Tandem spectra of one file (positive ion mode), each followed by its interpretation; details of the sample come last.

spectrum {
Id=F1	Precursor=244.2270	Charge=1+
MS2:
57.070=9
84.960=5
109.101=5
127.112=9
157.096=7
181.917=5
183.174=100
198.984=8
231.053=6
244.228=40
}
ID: Ion formula C14H30NO2+; adduct and structure open. Confidence 0.99. RT 10.4 min.
Peaks:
  244.228 = C14H30NO2+ precursor
  183.174 = C12H23O+ (loss of C2H7NO)
  127.112 = C8H15O+ (loss of C6H15NO)
  109.101 = C8H13+ (loss of C6H17NO2)
  57.070 = C4H9+ (loss of C10H21NO2)

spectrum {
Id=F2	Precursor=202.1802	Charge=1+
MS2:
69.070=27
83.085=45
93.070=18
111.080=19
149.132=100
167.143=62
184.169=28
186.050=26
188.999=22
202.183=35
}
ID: Ion formula C11H24NO2+; adduct and structure open. Confidence 1.00. RT 10.0 min.
Peaks:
  184.169 = C11H22NO+ (loss of H2O)
  167.143 = C11H19O+ (loss of H2O + NH3)
  149.132 = C11H17+ (loss of 2 H2O + NH3)
  111.080 = C7H11O+ (loss of C4H13NO)
  93.070 = C7H9+ (loss of C4H15NO2)
  83.085 = C6H11+ (loss of C5H13NO2)
  69.070 = C5H9+ (loss of C6H15NO2)

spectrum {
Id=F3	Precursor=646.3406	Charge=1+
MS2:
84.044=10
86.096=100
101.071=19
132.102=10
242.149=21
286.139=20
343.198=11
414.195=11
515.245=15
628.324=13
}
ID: Likely formula C27H47N7O11 ([M+H]+, ion C27H48N7O11+). Confidence 0.99. RT 7.3 min.
Peaks:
  515.245 = C21H35N6O9+ (loss of C6H13NO2)
  343.198 = C15H27N4O5+
  286.139 = C12H20N3O5+
  242.149 = C11H20N3O3+
  132.102 = C6H14NO2+
  101.071 = C4H9N2O+
  86.096 = C5H12N+
  84.044 = C4H6NO+

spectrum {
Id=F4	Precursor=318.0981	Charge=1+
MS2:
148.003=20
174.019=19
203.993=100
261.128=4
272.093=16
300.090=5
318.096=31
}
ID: Likely formula C11H21NO6S ([M+Na]+, ion C11H21NNaO6S+). Likely class: Fatty Acyls. Confidence 1.00. RT 5.8 min.
Peaks:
  318.096 = C11H21NNaO6S+ precursor
  272.093 = C10H19NNaO4S+ (loss of CH2O2)
  203.993 = C4H7NNaO5S+ (loss of C7H14O)

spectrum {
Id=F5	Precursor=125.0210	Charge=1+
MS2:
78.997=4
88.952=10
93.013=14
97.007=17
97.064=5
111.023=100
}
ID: No annotation. RT 5.5 min.

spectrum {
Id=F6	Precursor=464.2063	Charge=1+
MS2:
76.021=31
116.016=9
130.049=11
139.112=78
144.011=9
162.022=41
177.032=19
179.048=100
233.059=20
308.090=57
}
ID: Likely formula C19H33N3O8S ([M+H]+, ion C19H34N3O8S+). Likely class: Carboxylic acids and derivatives. Confidence 0.99. RT 8.1 min.
Peaks:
  308.090 = C10H18N3O6S+ (loss of C9H16O2)
  162.022 = C5H8NO3S+
  144.011 = C5H6NO2S+
  139.112 = C9H15O+
  130.049 = C5H8NO3+
  116.016 = C4H6NOS+
  76.021 = C2H6NS+
Structure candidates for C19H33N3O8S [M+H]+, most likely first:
  GSHNA, CCCCCC1OC(O)CC1SCC(NC(=O)CCC(N)C(=O)O)C(=O)NCC(=O)O, p=0.43
  4-hydroxynonenal glutathione, CCCCCC(O)C(CC=O)SCC(NC(=O)CCC(N)C(=O)O)C(=O)NCC(=O)O, p=0.22
  CCCCCC(O)CC=C(O)NC(CCC(=O)NC(CS)C(=O)NCC(=O)O)C(=O)O, p=0.03
  not listed, p=0.32

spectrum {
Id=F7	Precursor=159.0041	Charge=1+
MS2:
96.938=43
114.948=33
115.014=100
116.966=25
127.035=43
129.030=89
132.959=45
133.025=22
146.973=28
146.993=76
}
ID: No annotation. RT 6.5 min.

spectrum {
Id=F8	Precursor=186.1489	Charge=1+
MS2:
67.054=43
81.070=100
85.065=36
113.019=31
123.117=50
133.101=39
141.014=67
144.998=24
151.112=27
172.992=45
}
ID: Ion formula C10H20NO2+; adduct and structure open. Confidence 1.00. RT 8.6 min.
Peaks:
  151.112 = C10H15O+ (loss of H2O + NH3)
  133.101 = C10H13+ (loss of 2 H2O + NH3)
  123.117 = C9H15+ (loss of CH5NO2)
  85.065 = C5H9O+ (loss of C5H11NO)
  81.070 = C6H9+ (loss of C4H11NO2)
  67.054 = C5H7+ (loss of C5H13NO2)

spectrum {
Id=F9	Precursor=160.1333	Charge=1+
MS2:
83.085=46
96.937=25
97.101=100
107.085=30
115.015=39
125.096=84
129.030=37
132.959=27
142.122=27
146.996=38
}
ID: Ion formula C8H18NO2+; adduct and structure open. Confidence 1.00. RT 6.0 min.
Peaks:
  142.122 = C8H16NO+ (loss of H2O)
  125.096 = C8H13O+ (loss of H2O + NH3)
  107.085 = C8H11+ (loss of 2 H2O + NH3)
  97.101 = C7H13+ (loss of CH5NO2)
  83.085 = C6H11+ (loss of C2H7NO2)

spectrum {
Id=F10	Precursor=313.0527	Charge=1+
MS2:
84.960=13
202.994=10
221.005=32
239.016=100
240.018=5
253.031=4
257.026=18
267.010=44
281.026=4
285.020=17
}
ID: Formula C17H12O4S ([M+H]+), rings plus double bonds: 12. No structure assigned. RT 7.7 min.
Peaks:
  285.020 = C15H9O4S+ (loss of C2H4)
  281.026 = C16H9O3S+ (loss of CH4O)
  257.026 = C14H9O3S+ (loss of C3H4O)
  253.031 = C15H9O2S+ (loss of C2H4O2)

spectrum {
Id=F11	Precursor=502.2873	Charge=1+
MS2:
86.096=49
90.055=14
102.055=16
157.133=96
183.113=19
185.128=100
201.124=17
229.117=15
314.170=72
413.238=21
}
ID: Likely formula C22H39N5O8 ([M+H]+, ion C22H40N5O8+). Confidence 0.99. RT 6.5 min.
Peaks:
  413.238 = C19H33N4O6+ (loss of C3H7NO2)
  314.170 = C14H24N3O5+ (loss of C8H16N2O3)
  229.117 = C10H17N2O4+
  201.124 = C9H17N2O3+
  185.128 = C9H17N2O2+
  183.113 = C9H15N2O2+
  157.133 = C8H17N2O+
  102.055 = C4H8NO2+
  90.055 = C3H8NO2+
  86.096 = C5H12N+

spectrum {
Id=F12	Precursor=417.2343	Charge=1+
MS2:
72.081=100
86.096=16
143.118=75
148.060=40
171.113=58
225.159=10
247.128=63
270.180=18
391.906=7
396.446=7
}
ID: Likely formula C18H32N4O7 ([M+H]+, ion C18H33N4O7+). Likely class: Polypeptides. Confidence 0.98. RT 6.6 min.
Peaks:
  270.180 = C13H24N3O3+ (loss of C5H9NO4)
  247.128 = C10H19N2O5+ (loss of C8H14N2O2)
  225.159 = C12H21N2O2+ (loss of C6H12N2O5)
  171.113 = C8H15N2O2+
  148.060 = C5H10NO4+
  143.118 = C7H15N2O+
  86.096 = C5H12N+
  72.081 = C4H10N+
Structure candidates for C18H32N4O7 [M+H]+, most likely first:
  CC(C)CC(NC(=O)CN)C(=O)NC(C(=O)NC(CCC(=O)O)C(=O)O)C(C)C (in silico), p=0.10
  CCC(C)C(NC(=O)CN)C(=O)NC(C(=O)NC(CCC(=O)O)C(=O)O)C(C)C (in silico), p=0.03
  not listed, p=0.87

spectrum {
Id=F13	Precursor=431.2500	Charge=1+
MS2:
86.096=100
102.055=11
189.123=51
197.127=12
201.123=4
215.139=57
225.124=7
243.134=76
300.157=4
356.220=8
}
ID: Likely formula C19H34N4O7 ([M+H]+, ion C19H35N4O7+). Confidence 0.99. RT 7.0 min.
Peaks:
  243.134 = C11H19N2O4+ (loss of C8H16N2O3)
  225.124 = C11H17N2O3+
  215.139 = C10H19N2O3+
  201.123 = C9H17N2O3+
  197.127 = C10H17N2O2+
  189.123 = C8H17N2O3+
  102.055 = C4H8NO2+
  86.096 = C5H12N+

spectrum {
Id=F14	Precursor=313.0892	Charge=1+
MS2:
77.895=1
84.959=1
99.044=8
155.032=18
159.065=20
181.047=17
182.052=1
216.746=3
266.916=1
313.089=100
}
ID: Likely formula C12H18O8 ([M+Na]+, ion C12H18NaO8+). Confidence 0.99. RT 8.4 min.
Peaks:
  313.089 = C12H18NaO8+ precursor
  181.047 = C7H10NaO4+ (loss of C5H8O4)
  159.065 = C7H11O4+ (loss of C5H7NaO4)
  155.032 = C5H8NaO4+ (loss of C7H10O4)
  99.044 = C5H7O2+
Structure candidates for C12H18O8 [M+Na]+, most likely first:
  COC(=O)CCC(=O)OCCOC(=O)CCC(=O)OC, p=0.17
  2-(2-acetyloxypropanoyloxy)ethyl 2-acetyloxypropanoate, CC(=O)OC(C)C(=O)OCCOC(=O)C(C)OC(C)=O, p=0.11
  2,3-diacetyloxypropyl 2-acetyloxypropanoate, CC(=O)OCC(COC(=O)C(C)OC(C)=O)OC(C)=O, p=0.10
  2-(3-acetyloxypropanoyloxy)ethyl 3-acetyloxypropanoate, CC(=O)OCCC(=O)OCCOC(=O)CCOC(C)=O, p=0.09
  not listed, p=0.53

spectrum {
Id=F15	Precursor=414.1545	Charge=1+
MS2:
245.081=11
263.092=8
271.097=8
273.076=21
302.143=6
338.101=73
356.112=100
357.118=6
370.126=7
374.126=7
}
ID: Ion formula C22H24NO7+; adduct and structure open. Confidence 0.97. RT 6.8 min.
Peaks:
  356.112 = C19H18NO6+ (loss of C3H6O)
  338.101 = C19H16NO5+ (loss of C3H8O2)
  273.076 = C15H13O5+ (loss of C7H11NO2)
  271.097 = C16H15O4+ (loss of C6H9NO3)
  245.081 = C14H13O4+ (loss of C8H11NO3)

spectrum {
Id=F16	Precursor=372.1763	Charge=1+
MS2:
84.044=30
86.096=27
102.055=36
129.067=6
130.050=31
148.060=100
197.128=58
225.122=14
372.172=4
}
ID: Likely formula C16H25N3O7 ([M+H]+, ion C16H26N3O7+). Likely class: Polypeptides. Confidence 0.93. RT 5.9 min.
Peaks:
  372.172 = C16H26N3O7+ precursor
  197.128 = C10H17N2O2+ (loss of C6H9NO5)
  148.060 = C5H10NO4+
  130.050 = C5H8NO3+
  102.055 = C4H8NO2+
  86.096 = C5H12N+
  84.044 = C4H6NO+
Structure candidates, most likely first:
  CC(C)CC(NC(=O)C1CCC(=O)N1)C(=O)NC(CCC(=O)O)C(=O)O as [M+H]+ (in silico), p=0.15
  Glu-Leu-Glu, CC(C)CC(NC(=O)C(N)CCC(=O)O)C(=O)NC(CCC(=O)O)C(=O)O as [M+H-H2O]+, p=0.10
  not listed, p=0.75

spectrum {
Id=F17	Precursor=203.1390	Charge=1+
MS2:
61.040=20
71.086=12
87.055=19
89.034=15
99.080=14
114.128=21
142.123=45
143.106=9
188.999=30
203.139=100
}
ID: Ion formula C9H19N2O3+; adduct and structure open. Confidence 0.97. RT 6.4 min.
Peaks:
  203.139 = C9H19N2O3+ precursor
  143.106 = C8H15O2+ (loss of CH4N2O)
  142.123 = C8H16NO+ (loss of CH3NO2)
  114.128 = C7H16N+ (loss of C2H3NO3)
  99.080 = C6H11O+ (loss of C3H8N2O2)
  89.034 = C2H5N2O2+ (loss of C7H14O)
  87.055 = C3H7N2O+ (loss of C6H12O2)
  71.086 = C5H11+ (loss of C4H8N2O3)

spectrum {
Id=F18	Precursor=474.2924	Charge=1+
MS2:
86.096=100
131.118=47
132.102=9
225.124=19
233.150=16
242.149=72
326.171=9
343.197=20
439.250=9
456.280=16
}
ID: Likely formula C21H39N5O7 ([M+H]+, ion C21H40N5O7+). Confidence 0.99. RT 6.9 min.
Peaks:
  456.280 = C21H38N5O6+ (loss of H2O)
  343.197 = C15H27N4O5+ (loss of C6H13NO2)
  326.171 = C15H24N3O5+ (loss of C6H16N2O2)
  242.149 = C11H20N3O3+
  233.150 = C10H21N2O4+
  132.102 = C6H14NO2+
  131.118 = C6H15N2O+
  86.096 = C5H12N+

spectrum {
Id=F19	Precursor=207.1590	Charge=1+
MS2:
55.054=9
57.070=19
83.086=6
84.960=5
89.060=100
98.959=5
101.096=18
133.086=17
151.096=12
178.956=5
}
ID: Ion formula C10H23O4+; adduct and structure open. Likely class: Organooxygen compounds. Confidence 1.00. RT 9.3 min.
Peaks:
  151.096 = C6H15O4+ (loss of C4H8)
  133.086 = C6H13O3+ (loss of C4H10O)
  101.096 = C6H13O+ (loss of C4H10O3)
  89.060 = C4H9O2+ (loss of C6H14O2)
  83.086 = C6H11+ (loss of C4H12O4)
  57.070 = C4H9+ (loss of C6H14O4)
  55.054 = C4H7+ (loss of C6H16O4)

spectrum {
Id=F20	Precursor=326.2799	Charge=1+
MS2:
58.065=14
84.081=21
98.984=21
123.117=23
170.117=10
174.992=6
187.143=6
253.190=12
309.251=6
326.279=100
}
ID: Likely formula C18H35N3O2 ([M+H]+, ion C18H36N3O2+). Likely class: Fatty Acyls. Confidence 0.99. RT 6.2 min.
Peaks:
  326.279 = C18H36N3O2+ precursor
  253.190 = C14H25N2O2+ (loss of C4H11N)
  187.143 = C9H19N2O2+ (loss of C9H17N)
  170.117 = C9H16NO2+ (loss of C9H20N2)
  123.117 = C9H15+
  84.081 = C5H10N+
  58.065 = C3H8N+
Structure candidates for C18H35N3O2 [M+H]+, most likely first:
  CC1(C)CC(NC(=O)CCCCCCCC(N)=O)CC(C)(C)N1 (in silico), p=0.19
  not listed, p=0.81

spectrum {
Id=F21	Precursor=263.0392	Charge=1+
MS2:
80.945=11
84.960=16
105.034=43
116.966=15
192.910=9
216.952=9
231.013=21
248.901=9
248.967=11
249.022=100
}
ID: Unknown. RT 7.9 min.

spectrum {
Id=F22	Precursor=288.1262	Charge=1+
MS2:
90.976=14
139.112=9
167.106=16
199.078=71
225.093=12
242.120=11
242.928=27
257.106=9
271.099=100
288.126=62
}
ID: Likely formula C13H21NO4S ([M+H]+, ion C13H22NO4S+). Likely class: Carboxylic acids and derivatives. Confidence 0.92. RT 8.8 min.
Peaks:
  288.126 = C13H22NO4S+ precursor
  271.099 = C13H19O4S+ (loss of NH3)
  242.120 = C12H20NO2S+ (loss of CH2O2)
  199.078 = C10H15O2S+ (loss of C3H7NO2)
  167.106 = C10H15O2+ (loss of C3H7NO2S)
  139.112 = C9H15O+ (loss of C4H7NO3S)

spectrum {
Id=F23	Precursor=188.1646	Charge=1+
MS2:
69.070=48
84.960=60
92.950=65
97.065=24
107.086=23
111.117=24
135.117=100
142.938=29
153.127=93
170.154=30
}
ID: Ion formula C10H22NO2+; adduct and structure open. Confidence 1.00. RT 8.9 min.
Peaks:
  170.154 = C10H20NO+ (loss of H2O)
  153.127 = C10H17O+ (loss of H2O + NH3)
  135.117 = C10H15+ (loss of 2 H2O + NH3)
  111.117 = C8H15+ (loss of C2H7NO2)
  107.086 = C8H11+ (loss of C2H11NO2)
  97.065 = C6H9O+ (loss of C4H13NO)
  69.070 = C5H9+ (loss of C5H13NO2)

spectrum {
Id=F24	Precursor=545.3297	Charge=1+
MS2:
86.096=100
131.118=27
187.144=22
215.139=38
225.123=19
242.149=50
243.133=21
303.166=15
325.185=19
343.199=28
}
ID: Likely formula C24H44N6O8 ([M+H]+, ion C24H45N6O8+). Confidence 0.99. RT 6.6 min.
Peaks:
  343.199 = C17H29NO6+•
  325.185 = C14H29O8+
  303.166 = C12H23N4O5+
  243.133 = C11H19N2O4+
  242.149 = C11H20N3O3+
  225.123 = C11H17N2O3+
  215.139 = C10H19N2O3+
  187.144 = C9H19N2O2+
  131.118 = C6H15N2O+
  86.096 = C5H12N+

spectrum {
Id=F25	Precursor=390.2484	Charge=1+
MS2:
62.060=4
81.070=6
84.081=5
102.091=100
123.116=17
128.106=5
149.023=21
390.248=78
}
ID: Best ion formula, uncertain: C19H36NO7+. Confidence 0.83. RT 5.3 min.
Peaks:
  390.248 = C19H36NO7+ precursor
  149.023 = C8H5O3+
  128.106 = C7H14NO+
  123.116 = C9H15+
  102.091 = C5H12NO+
  84.081 = C5H10N+
  81.070 = C6H9+
  62.060 = C2H8NO+

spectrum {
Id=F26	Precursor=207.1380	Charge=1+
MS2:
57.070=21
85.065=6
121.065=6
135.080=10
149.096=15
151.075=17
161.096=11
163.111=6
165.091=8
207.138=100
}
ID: Ion formula C13H19O2+; adduct and structure open. Confidence 1.00. RT 10.5 min.
Peaks:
  207.138 = C13H19O2+ precursor
  165.091 = C10H13O2+ (loss of C3H6)
  163.111 = C11H15O+ (loss of C2H4O)
  161.096 = C11H13O+ (loss of C2H6O)
  151.075 = C9H11O2+ (loss of C4H8)
  149.096 = C10H13O+ (loss of C3H6O)
  135.080 = C9H11O+ (loss of C4H8O)
  121.065 = C8H9O+ (loss of C5H10O)
  85.065 = C5H9O+ (loss of C8H10O)
  57.070 = C4H9+ (loss of C9H10O2)

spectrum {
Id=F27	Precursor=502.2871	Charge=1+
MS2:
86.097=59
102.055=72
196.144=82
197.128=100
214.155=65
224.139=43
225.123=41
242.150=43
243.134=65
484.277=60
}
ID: Ion formula C22H40N5O8+; adduct and structure open. Confidence 1.00. RT 8.2 min.
Peaks:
  484.277 = C22H38N5O7+ (loss of H2O)
  243.134 = C11H19N2O4+
  242.150 = C11H20N3O3+
  225.123 = C11H17N2O3+
  224.139 = C11H18N3O2+
  214.155 = C10H20N3O2+
  197.128 = C10H17N2O2+
  196.144 = C10H18N3O+
  102.055 = C4H8NO2+
  86.097 = C5H12N+

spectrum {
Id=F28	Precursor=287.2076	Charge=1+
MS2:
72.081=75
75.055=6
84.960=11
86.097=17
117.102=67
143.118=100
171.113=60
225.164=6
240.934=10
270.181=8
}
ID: Likely formula C13H26N4O3 ([M+H]+, ion C13H27N4O3+). Likely class: Carboxylic acids and derivatives. Confidence 1.00. RT 5.0 min.
Peaks:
  270.181 = C13H24N3O3+ (loss of NH3)
  171.113 = C8H15N2O2+ (loss of C5H12N2O)
  143.118 = C7H15N2O+ (loss of C6H12N2O2)
  117.102 = C5H13N2O+ (loss of C8H14N2O2)
  86.097 = C5H12N+
  75.055 = C2H7N2O+
  72.081 = C4H10N+
Structure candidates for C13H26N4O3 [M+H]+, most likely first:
  CC(C)CC(NC(=O)CN)C(=O)NC(C(N)=O)C(C)C (in silico), p=0.05
  CCC(C)C(NC(=O)CN)C(=O)NC(C(N)=O)C(C)C (in silico), p=0.05
  not listed, p=0.90

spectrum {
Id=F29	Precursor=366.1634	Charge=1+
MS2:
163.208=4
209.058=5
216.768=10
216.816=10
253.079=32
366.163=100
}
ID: Ion formula C15H25N3NaO6+; adduct and structure open. Another ion of the same compound would help confirm this. Confidence 0.98. RT 6.8 min.
Peaks:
  366.163 = C15H25N3NaO6+ precursor
  253.079 = C9H14N2NaO5+ (loss of C6H11NO)

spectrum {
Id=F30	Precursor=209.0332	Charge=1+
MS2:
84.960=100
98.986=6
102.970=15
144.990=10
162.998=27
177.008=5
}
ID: No confident match or formula. RT 9.7 min.

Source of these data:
Source: Mus musculus
MS platform: Q Exactive HF
Study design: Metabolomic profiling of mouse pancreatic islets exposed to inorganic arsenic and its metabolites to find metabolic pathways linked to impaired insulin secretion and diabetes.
This injection: material: pancreatic islets
Study: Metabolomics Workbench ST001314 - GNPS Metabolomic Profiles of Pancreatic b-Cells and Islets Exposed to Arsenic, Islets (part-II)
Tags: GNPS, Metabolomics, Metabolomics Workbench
